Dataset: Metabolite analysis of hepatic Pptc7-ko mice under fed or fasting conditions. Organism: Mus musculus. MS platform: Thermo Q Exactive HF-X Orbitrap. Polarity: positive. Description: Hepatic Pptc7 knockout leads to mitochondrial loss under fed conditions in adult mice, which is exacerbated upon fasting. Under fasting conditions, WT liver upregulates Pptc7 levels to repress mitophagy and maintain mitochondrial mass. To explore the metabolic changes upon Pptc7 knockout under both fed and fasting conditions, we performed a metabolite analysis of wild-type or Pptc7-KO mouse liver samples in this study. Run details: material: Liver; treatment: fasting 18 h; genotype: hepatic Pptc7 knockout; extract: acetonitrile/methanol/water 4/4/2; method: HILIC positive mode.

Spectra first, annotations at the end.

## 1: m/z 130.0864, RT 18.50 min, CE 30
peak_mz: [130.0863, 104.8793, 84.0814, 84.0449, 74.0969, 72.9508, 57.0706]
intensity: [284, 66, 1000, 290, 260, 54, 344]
ann: ["precursor", null, "C5H10N+ (loss of CH2O2)", "C4H6NO+ (loss of C2H6O)", "C4H12N+ (loss of C2O2)", null, "C4H9+ (loss of C2H3NO2)"]
## 2: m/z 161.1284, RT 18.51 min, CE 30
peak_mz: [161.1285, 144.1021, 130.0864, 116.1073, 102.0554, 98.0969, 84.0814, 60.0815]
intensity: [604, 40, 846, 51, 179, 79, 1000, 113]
ann: ["precursor", "C7H14NO2+ (loss of NH3)", "C6H12NO2+ (loss of CH5N)", "C6H14NO+ (loss of CH3NO)", null, "C6H12N+ (loss of CH5NO2)", "C5H10N+ (loss of C2H7NO2)", null]
## 3: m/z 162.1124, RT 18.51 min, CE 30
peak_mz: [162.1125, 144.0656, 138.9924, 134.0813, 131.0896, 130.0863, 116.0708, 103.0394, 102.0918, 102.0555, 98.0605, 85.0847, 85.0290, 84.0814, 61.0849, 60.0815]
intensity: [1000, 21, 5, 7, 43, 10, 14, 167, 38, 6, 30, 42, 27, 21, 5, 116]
ann: ["precursor", null, null, "C5H12NO3+ (loss of C2H4)", null, "C6H12NO2+ (loss of CH4O)", "C5H10NO2+ (loss of C2H6O)", "C4H7O3+ (loss of C3H9N)", "C5H12NO+ (loss of C2H4O2)", null, "C5H8NO+ (loss of C2H8O2)", null, "C4H5O2+ (loss of C3H11NO)", "C5H10N+ (loss of C2H6O3)", null, "C3H10N+ (loss of C4H6O3)"]
## 4: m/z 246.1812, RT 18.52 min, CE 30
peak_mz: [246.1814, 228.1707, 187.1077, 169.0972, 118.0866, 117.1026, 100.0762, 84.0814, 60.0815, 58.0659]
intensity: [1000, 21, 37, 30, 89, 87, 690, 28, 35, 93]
ann: ["precursor", null, "C8H15N2O3+ (loss of C3H9N)", "C8H13N2O2+ (loss of C3H11NO)", "C5H12NO2+ (loss of C6H12N2O)", "C5H13N2O+ (loss of C6H11NO2)", "C5H10NO+ (loss of C6H14N2O2)", "C5H10N+ (loss of C6H14N2O3)", "C3H10N+ (loss of C8H14N2O3)", "C3H8N+ (loss of C8H16N2O3)"]
## 5: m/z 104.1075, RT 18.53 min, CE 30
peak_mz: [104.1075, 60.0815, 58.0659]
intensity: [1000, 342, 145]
ann: ["precursor", "C3H10N+ protonated trimethylamine", "C3H8N+ dimethyliminium"]
## 6: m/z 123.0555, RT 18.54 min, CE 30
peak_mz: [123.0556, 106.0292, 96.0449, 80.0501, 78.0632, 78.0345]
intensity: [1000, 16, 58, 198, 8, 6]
ann: ["precursor", "C6H4NO+ (loss of NH3)", "C5H6NO+ (loss of HCN)", "C5H6N+ (loss of HNCO)", null, null]
## 7: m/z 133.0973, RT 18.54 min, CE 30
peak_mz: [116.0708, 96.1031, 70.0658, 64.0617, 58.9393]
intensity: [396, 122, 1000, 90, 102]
ann: ["C5H10NO2+ (loss of NH3)", null, "C4H8N+ (loss of CH5NO2)", null, null]
## 8: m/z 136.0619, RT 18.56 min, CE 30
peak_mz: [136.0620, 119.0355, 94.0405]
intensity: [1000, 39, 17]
ann: ["precursor", "C5H3N4+ (loss of NH3)", "C4H4N3+ (loss of CH2N2)"]

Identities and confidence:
1 (130.0864): Composition C6H12NO2+; not identified further. Class: Carboxylic acids and derivatives. May be an in-source fragment.
2 (161.1284): [M+H]+, C7H16N2O2, CNCCCCC(N)C(=O)O, N-Methyllysine [level 2]. Class: Organic acids and derivatives / Carboxylic acids and derivatives.
3 (162.1124): Composition C7H16NO3+; not identified further.
4 (246.1812): C11H24N3O3+; most likely C11H24N3O3 as [M]+. No structure assigned. Class: Carboxylic acids and derivatives.
Possible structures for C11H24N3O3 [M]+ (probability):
- C[N+](C)(C)CC(=O)NCCCCC(N)C(=O)O, p=0.22
- C[N+](C)(C)CC(=O)NC(CCCCN)C(=O)O (in silico), p=0.12
- none of these, p=0.66
5 (104.1075): Best structure, with high confidence: Choline, C[N+](C)(C)CCO (C5H14NO, [M]+). Class: Organonitrogen compounds.
Possible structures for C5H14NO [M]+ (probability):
- Choline, C[N+](C)(C)CCO, p=0.93
- none of these, p=0.07
6 (123.0555): Composition C6H7N2O+; not identified further. Class: Pyridines and derivatives.
7 (133.0973): Composition C5H13N2O2+; not identified further.
Possible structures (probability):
- Ornithine, NCCCC(N)C(=O)O as [M+H]+, p=0.10
- Proline, O=C(O)C1CCCN1 as [M+NH4]+, p=0.03
- none of these, p=0.87
8 (136.0619): Composition C5H6N5+; not identified further.
